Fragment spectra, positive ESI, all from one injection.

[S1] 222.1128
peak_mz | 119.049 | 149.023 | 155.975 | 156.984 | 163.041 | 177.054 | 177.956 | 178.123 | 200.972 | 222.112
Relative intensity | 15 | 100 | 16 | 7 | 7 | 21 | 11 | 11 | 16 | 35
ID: Composition C12H16NO3+; not identified further. Confidence 1.00. tR 4.8 min.
Ranked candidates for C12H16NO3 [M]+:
- C[N+](C)(C)CC(=O)c1ccc(C(=O)O)cc1 (in silico): 0.10
- [2-(1,3-benzodioxol-5-yl)-2-oxoethyl]-trimethylazanium, C[N+](C)(C)CC(=O)c1ccc2c(c1)OCO2: 0.03
- none of these: 0.87
Peaks:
- m/z 119.049 C8H7O+
- m/z 149.023 C8H5O3+
- m/z 163.041 C9H7O3+
- m/z 177.054 C10H9O3+
- m/z 178.123 C11H16NO+
- m/z 222.112 precursor

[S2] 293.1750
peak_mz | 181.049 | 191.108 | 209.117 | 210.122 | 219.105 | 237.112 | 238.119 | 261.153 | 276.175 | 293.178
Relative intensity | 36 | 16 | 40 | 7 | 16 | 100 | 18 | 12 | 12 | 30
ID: Best ion formula, uncertain: C17H25O4+. Confidence 0.62. tR 5.1 min.
Peaks:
- m/z 181.049 C9H9O4+
- m/z 191.108 C12H15O2+
- m/z 209.117 C12H17O3+
- m/z 219.105 C13H15O3+
- m/z 237.112 C13H17O4+
- m/z 293.178 precursor

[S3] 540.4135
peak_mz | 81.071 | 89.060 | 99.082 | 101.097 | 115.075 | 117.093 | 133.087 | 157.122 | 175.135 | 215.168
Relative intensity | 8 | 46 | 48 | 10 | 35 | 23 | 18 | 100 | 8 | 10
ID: Likely formula C27H54O9 ([M+NH4]+, ion C27H58NO9+). Likely class: Organooxygen compounds. Confidence 0.94. tR 5.7 min.
Ranked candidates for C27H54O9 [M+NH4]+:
- C=CCOCC(C)OCC(C)OCC(C)OCC(C)OCC(C)OCC(C)OCC(C)OCC(C)O (in silico): 0.20
- none of these: 0.80
Peaks:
- m/z 81.071 C6H9+
- m/z 89.060 C4H9O2+
- m/z 99.082 C6H11O+
- m/z 101.097 C6H13O+
- m/z 115.075 C6H11O2+
- m/z 117.093 C6H13O2+
- m/z 133.087 C6H13O3+
- m/z 157.122 C9H17O2+
- m/z 175.135 C9H19O3+

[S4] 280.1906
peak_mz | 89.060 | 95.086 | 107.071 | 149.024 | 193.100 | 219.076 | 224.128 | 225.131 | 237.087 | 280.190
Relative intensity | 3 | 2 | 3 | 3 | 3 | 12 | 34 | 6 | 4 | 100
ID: Composition C16H26NO3+; not identified further. Confidence 0.99. tR 6.0 min.
Peaks:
- m/z 95.086 C7H11+
- m/z 107.071 C4H11O3+
- m/z 149.024 C8H5O3+
- m/z 224.128 C12H18NO3+
- m/z 280.190 precursor

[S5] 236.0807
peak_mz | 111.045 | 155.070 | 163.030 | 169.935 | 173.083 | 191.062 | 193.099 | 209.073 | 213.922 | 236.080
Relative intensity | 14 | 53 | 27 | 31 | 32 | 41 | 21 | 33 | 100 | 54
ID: No annotation. tR 3.3 min.

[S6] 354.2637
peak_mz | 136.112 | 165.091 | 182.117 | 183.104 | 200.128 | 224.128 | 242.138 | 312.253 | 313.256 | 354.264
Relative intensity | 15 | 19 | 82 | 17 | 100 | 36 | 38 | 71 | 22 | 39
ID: Composition C20H36NO4+; not identified further. Confidence 1.00. tR 6.2 min.
Peaks:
- m/z 136.112 C9H14N+
- m/z 165.091 C10H13O2+
- m/z 182.117 C10H16NO2+
- m/z 183.104 C10H15O3+
- m/z 200.128 C10H18NO3+
- m/z 224.128 C12H18NO3+
- m/z 242.138 C12H20NO4+
- m/z 312.253 C18H34NO3+
- m/z 354.264 precursor

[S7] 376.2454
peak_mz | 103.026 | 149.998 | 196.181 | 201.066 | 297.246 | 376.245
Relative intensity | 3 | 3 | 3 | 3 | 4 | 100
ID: Composition C20H35NNaO4+; not identified further. Another ion of the same compound would help confirm this. Confidence 0.98. tR 6.2 min.
Peaks:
- m/z 297.246 C18H33O3+
- m/z 376.245 precursor

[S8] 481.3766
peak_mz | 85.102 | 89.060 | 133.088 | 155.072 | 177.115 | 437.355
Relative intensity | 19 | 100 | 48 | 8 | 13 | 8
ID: Likely formula C25H52O8 ([M+H]+, ion C25H53O8+). Likely class: Organooxygen compounds. Confidence 0.93. tR 6.5 min.
Ranked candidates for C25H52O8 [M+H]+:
- CCCCCCCCCCCOCCOCCOCCOCCOCCOCCOCCO: 0.30
- none of these: 0.70
Peaks:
- m/z 85.102 C6H13+
- m/z 89.060 C4H9O2+
- m/z 133.088 C6H13O3+
- m/z 155.072 C8H11O3+
- m/z 177.115 C8H17O4+

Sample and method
Species: Homo sapiens
Mass spectrometer: Q Exactive
Preparation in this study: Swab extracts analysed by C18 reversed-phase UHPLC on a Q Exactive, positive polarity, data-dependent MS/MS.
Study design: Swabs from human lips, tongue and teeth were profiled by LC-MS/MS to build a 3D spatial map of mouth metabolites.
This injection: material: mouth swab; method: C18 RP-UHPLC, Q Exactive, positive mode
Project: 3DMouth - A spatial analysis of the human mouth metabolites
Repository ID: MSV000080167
